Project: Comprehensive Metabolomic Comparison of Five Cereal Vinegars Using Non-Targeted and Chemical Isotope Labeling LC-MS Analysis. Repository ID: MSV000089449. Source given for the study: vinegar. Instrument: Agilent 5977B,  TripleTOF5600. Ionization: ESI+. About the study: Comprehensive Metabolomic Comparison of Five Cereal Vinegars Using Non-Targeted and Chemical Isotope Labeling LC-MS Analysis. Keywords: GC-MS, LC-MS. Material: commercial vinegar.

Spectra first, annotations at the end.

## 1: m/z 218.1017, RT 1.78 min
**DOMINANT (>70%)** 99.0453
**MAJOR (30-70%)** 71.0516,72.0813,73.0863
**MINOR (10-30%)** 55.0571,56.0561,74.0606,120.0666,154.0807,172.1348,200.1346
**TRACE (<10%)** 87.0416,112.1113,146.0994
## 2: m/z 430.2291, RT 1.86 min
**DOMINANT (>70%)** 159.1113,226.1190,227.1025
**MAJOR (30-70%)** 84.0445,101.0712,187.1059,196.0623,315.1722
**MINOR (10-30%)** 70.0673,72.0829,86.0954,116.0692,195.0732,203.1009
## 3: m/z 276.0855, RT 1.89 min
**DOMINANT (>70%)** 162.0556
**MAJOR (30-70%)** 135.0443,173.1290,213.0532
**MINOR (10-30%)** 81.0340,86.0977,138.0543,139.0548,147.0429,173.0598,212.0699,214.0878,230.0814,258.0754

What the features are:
1 (218.1017): Likely formula C9H15NO5 ([M+H]+, ion C9H16NO5+). Class: Carboxylic acids and derivatives.
Assigned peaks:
  72.0813: C4H10N+
  74.0606: C3H8NO+
  99.0453: C5H7O2+
  112.1113: C7H14N+
  120.0666: C4H10NO3+
Structure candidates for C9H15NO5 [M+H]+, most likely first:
  CC(=O)CCC(=O)NC(C(=O)O)C(C)O (in silico), p=0.17
  not listed, p=0.83
2 (430.2291): Likely formula C18H31N5O7 ([M+H]+, ion C18H32N5O7+). Class: Carboxylic acids and derivatives.
Assigned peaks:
  84.0445: C4H6NO+
  101.0712: C4H9N2O+
  195.0732: C4H11N4O5+
  196.0623: C10H6N5+
  226.1190: C10H16N3O3+
  227.1025: C10H15N2O4+
3 (276.0855): Likely formula C14H13NO5 ([M+H]+, ion C14H14NO5+).
Assigned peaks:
  81.0340: C5H5O+
  135.0443: C8H7O2+
  138.0543: C7H8NO2+
  139.0548: C11H7+
  162.0556: C9H8NO2+
  173.0598: C11H9O2+
  212.0699: C13H10NO2+
  214.0878: C13H12NO2+
  230.0814: C13H12NO3+
  258.0754: C14H12NO4+
